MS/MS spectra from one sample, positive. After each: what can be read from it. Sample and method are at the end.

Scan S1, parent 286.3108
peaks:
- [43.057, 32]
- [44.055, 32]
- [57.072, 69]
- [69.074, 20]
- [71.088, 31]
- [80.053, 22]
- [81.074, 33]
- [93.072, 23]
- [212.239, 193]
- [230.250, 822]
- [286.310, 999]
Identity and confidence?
C18H40NO+; most likely C18H39NO as [M+H]+. No structure assigned. (p = 0.93). tR 371 s.
Peak formulas, by exact mass: 212.239 = C14H30N+ loss of C4H10O | 230.250 = C14H32NO+ loss of C4H8 | 286.310 = C18H40NO+ (precursor)

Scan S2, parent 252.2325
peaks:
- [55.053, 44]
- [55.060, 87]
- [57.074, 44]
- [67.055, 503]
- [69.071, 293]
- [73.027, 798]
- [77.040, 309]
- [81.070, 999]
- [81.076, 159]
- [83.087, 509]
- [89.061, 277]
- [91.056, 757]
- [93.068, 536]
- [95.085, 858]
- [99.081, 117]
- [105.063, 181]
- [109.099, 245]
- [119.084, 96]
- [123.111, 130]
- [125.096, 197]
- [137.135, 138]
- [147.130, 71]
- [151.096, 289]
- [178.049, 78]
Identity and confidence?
Ion formula C16H30NO+; adduct and structure open. (p = 0.95). tR 374 s.
Peak formulas, by exact mass: 67.055 = C5H7+ loss of C11H23NO | 69.071 = C5H9+ loss of C11H21NO | 77.040 = C6H5+ loss of C10H25NO | 81.070 = C6H9+ loss of C10H21NO | 83.087 = C6H11+ loss of C10H19NO | 91.056 = C7H7+ loss of C9H23NO | 95.085 = C7H11+ loss of C9H19NO | 99.081 = C6H11O+ loss of C10H19N | 119.084 = C9H11+ loss of C7H19NO | 125.096 = C8H13O+ loss of C8H17N

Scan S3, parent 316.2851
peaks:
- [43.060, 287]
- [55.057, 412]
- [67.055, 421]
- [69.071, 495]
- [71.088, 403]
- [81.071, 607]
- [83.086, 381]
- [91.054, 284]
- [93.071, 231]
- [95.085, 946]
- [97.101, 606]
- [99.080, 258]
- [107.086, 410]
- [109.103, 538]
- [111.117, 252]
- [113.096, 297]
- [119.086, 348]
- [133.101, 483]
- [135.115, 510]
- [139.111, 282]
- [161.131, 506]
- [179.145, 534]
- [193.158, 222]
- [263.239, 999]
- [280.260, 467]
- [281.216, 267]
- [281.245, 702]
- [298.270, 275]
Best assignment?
Ion formula C18H38NO3+; adduct and structure open. Likely class: Fatty Acyls. (p = 1.00). tR 368 s.
Peak formulas, by exact mass: 67.055 = C5H7+ | 69.071 = C5H9+ | 81.071 = C6H9+ | 83.086 = C6H11+ | 91.054 = C7H7+ | 93.071 = C7H9+ | 95.085 = C7H11+ | 97.101 = C7H13+ | 99.080 = C6H11O+ | 107.086 = C8H11+ | 109.103 = C8H13+ | 111.117 = C8H15+ | 113.096 = C7H13O+ | 119.086 = C9H11+ loss of C9H27NO3 | 133.101 = C10H13+ loss of C8H25NO3 | 139.111 = C9H15O+ loss of C9H23NO2 | 263.239 = C18H31O+ loss of 2 H2O + NH3

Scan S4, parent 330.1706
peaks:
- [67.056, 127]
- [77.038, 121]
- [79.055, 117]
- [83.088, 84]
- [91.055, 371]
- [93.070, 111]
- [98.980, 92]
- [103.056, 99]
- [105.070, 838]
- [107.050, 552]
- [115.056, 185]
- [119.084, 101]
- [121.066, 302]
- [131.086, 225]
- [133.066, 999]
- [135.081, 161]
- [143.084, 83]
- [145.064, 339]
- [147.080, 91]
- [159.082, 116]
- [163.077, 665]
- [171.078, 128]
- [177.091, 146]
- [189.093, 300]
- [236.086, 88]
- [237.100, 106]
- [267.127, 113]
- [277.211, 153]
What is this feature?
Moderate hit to 2,2`-{Methylenebis[(4,1-phenylene)oxymethylene]}bis(oxirane), C1(COc2ccc(Cc3ccc(OCC4CO4)cc3)cc2)CO1; C19H20O4 as [M+NH4]+. The formula is firmer than the structure. tR 370 s.
Peak formulas, by exact mass: 77.038 = C6H5+ | 79.055 = C6H7+ | 91.055 = C7H7+ | 93.070 = C7H9+ | 103.056 = C8H7+ | 107.050 = C7H7O+ | 119.084 = C9H11+ | 121.066 = C8H9O+ | 133.066 = C9H9O+ loss of C10H15NO3 | 145.064 = C10H9O+ loss of C9H15NO3 | 147.080 = C10H11O+ loss of C9H13NO3 | 159.082 = C11H11O+ loss of C8H13NO3 | 163.077 = C10H11O2+ loss of C9H13NO2 | 189.093 = C12H13O2+ loss of C7H11NO2

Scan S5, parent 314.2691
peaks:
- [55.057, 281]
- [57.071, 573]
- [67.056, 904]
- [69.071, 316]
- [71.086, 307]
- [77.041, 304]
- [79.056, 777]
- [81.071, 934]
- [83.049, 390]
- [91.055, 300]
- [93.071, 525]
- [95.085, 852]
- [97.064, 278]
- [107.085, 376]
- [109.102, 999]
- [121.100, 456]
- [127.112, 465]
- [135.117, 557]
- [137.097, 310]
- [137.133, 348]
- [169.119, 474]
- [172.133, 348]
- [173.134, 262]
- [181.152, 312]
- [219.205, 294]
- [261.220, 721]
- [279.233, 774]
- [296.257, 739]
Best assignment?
Ion formula C18H36NO3+; adduct and structure open. (p = 1.00). tR 371 s.
Peak formulas, by exact mass: 57.071 = C4H9+ | 69.071 = C5H9+ | 71.086 = C5H11+ | 79.056 = C6H7+ | 81.071 = C6H9+ | 83.049 = C5H7O+ | 91.055 = C7H7+ | 93.071 = C7H9+ | 95.085 = C7H11+ | 97.064 = C6H9O+ | 107.085 = C8H11+ | 109.102 = C8H13+ | 121.100 = C9H13+ loss of C9H23NO3 | 127.112 = C8H15O+ loss of C10H21NO2 | 135.117 = C10H15+ loss of C8H21NO3 | 137.097 = C9H13O+ loss of C9H23NO2 | 137.133 = C10H17+ loss of C8H19NO3 | 172.133 = C9H18NO2+ loss of C9H18O | 261.220 = C18H29O+ loss of 2 H2O + NH3 | 279.233 = C18H31O2+ loss of H2O + NH3 | 296.257 = C18H34NO2+ loss of H2O

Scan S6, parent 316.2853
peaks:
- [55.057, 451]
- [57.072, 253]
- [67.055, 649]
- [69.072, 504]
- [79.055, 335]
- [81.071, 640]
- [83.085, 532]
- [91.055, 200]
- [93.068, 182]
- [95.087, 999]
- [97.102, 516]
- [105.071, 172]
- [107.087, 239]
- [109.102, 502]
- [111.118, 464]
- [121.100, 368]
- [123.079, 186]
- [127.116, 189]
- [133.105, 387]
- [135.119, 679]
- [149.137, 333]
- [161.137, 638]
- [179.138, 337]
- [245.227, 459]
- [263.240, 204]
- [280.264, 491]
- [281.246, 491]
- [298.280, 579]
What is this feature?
Ion formula C18H38NO3+; adduct and structure open. (p = 1.00). tR 373 s.
Peak formulas, by exact mass: 67.055 = C5H7+ | 79.055 = C6H7+ | 81.071 = C6H9+ | 83.085 = C6H11+ | 91.055 = C7H7+ | 95.087 = C7H11+ | 97.102 = C7H13+ | 105.071 = C8H9+ | 107.087 = C8H11+ | 109.102 = C8H13+ | 111.118 = C8H15+ | 245.227 = C18H29+ loss of H9NO3 | 263.240 = C18H31O+ loss of 2 H2O + NH3 | 280.264 = C18H34NO+ loss of 2 H2O | 281.246 = C18H33O2+ loss of H2O + NH3

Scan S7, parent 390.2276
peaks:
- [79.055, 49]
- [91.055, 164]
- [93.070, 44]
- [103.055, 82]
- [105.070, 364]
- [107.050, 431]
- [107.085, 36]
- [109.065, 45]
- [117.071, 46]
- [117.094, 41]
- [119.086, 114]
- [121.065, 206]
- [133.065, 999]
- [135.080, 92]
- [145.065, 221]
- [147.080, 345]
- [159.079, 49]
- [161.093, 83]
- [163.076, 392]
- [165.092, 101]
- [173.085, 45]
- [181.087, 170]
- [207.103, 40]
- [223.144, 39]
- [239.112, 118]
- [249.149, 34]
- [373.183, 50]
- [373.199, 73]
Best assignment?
Ion formula C22H32NO5+; adduct and structure open. (p = 0.99). tR 369 s.
Peak formulas, by exact mass: 79.055 = C6H7+ | 91.055 = C7H7+ | 93.070 = C7H9+ | 103.055 = C8H7+ | 105.070 = C8H9+ | 107.050 = C7H7O+ | 109.065 = C7H9O+ | 117.071 = C9H9+ | 119.086 = C9H11+ | 121.065 = C8H9O+ | 133.065 = C9H9O+ | 135.080 = C9H11O+ | 145.065 = C10H9O+ | 147.080 = C10H11O+ | 163.076 = C10H11O2+ | 165.092 = C10H13O2+ | 181.087 = C10H13O3+ | 373.199 = C22H29O5+ loss of NH3

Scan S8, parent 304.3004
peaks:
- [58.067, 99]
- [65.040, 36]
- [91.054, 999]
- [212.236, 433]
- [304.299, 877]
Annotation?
[M]+ of C21H38N: Benzododecinium, CCCCCCCCCCCC[N+](C)(C)Cc1ccccc1, or an isomer much like it. Likely class: Benzene and substituted derivatives. (p = 0.96). tR 377 s.
Peak formulas, by exact mass: 91.054 = C7H7+ | 304.299 = C21H38N+ (precursor)
Chance of each structure for C21H38N [M]+: 0.48 Benzododecinium, CCCCCCCCCCCC[N+](C)(C)Cc1ccccc1 | 0.52 not listed

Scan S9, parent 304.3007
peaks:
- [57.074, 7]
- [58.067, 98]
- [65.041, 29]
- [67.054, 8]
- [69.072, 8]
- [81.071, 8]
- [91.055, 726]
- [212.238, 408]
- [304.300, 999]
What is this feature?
[M]+ of C21H38N: Benzododecinium, CCCCCCCCCCCC[N+](C)(C)Cc1ccccc1, or an isomer much like it. Likely class: Benzene and substituted derivatives. (p = 0.96). tR 376 s.
Peak formulas, by exact mass: 91.055 = C7H7+ | 212.238 = C14H30N+ loss of C7H8 | 304.300 = C21H38N+ (precursor)
Chance of each structure for C21H38N [M]+: 0.48 Benzododecinium, CCCCCCCCCCCC[N+](C)(C)Cc1ccccc1 | 0.52 not listed

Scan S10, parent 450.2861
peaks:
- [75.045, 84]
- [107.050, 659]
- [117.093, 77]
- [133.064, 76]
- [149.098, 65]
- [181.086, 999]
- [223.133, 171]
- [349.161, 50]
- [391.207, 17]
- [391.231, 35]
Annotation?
C25H40NO6+; most likely C25H36O6 as [M+NH4]+. No structure assigned. (p = 0.98). tR 373 s.
Peak formulas, by exact mass: 75.045 = C3H7O2+ | 107.050 = C7H7O+ | 133.064 = C9H9O+ | 181.086 = C10H13O3+ | 223.133 = C13H19O3+
Chance of each structure for C25H36O6 [M+NH4]+: 0.20 CC(C)OCC(O)COc1ccc(Cc2ccc(OCC(O)COC(C)C)cc2)cc1 (in silico) | 0.80 not listed

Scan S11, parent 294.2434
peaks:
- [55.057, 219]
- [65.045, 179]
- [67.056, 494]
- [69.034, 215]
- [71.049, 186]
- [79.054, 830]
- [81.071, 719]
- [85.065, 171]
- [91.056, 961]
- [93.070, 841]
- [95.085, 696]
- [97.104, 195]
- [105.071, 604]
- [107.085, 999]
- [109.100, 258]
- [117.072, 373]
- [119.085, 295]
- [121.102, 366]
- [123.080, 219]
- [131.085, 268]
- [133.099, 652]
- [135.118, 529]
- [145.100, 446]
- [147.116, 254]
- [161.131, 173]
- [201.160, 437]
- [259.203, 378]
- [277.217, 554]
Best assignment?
Level 3: related to the [M+H]+ ion of rosiptor, C=C1CCC2C(CN)C(C3(C)CCC(O)CC3CO)CCC12C, with -C2H4 (-28.0313 Da). Ion C18H32NO2+, neutral C18H31NO2. The link is tentative. tR 376 s.
Peak formulas, by exact mass: 69.034 = C4H5O+ | 79.054 = C6H7+ | 81.071 = C6H9+ | 91.056 = C7H7+ | 93.070 = C7H9+ | 95.085 = C7H11+ loss of C11H21NO2 | 105.071 = C8H9+ loss of C10H23NO2 | 107.085 = C8H11+ loss of C10H21NO2 | 119.085 = C9H11+ loss of C9H21NO2 | 121.102 = C9H13+ loss of C9H19NO2 | 131.085 = C10H11+ loss of C8H21NO2 | 135.118 = C10H15+ loss of C8H17NO2 | 145.100 = C11H13+ loss of C7H19NO2

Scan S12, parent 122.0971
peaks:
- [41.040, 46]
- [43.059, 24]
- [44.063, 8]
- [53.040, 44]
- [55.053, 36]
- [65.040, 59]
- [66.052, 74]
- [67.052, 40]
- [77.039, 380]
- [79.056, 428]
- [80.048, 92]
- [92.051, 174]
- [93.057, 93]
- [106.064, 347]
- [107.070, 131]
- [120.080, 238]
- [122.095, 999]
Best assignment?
C8H12N+; most likely C8H11N as [M+H]+. No structure assigned. (p = 0.97). tR 374 s.
Peak formulas, by exact mass: 55.053 = C4H7+ loss of C4H5N | 65.040 = C5H5+ loss of C3H7N | 77.039 = C6H5+ loss of C2H7N | 79.056 = C6H7+ loss of C2H5N | 80.048 = C5H6N+ loss of C3H6 | 92.051 = C6H6N+ loss of C2H6 | 122.095 = C8H12N+ (precursor)
Chance of each structure for C8H11N [M+H]+: 0.15 2,4,6-Trimethylpyridine, Cc1cc(C)nc(C)c1 | 0.06 2,3,6-trimethylpyridine, Cc1ccc(C)c(C)n1 | 0.04 2,3,5-Trimethylpyridine, Cc1cnc(C)c(C)c1 | 0.75 not listed

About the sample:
Source given for the study: unidentified soil organisms
Instrument: TripleTOF 5600
Study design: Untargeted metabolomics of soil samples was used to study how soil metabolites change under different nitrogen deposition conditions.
Material: soil
Method: positive mode, TripleTOF 5600
Title: Nitrogen deposition soil samples
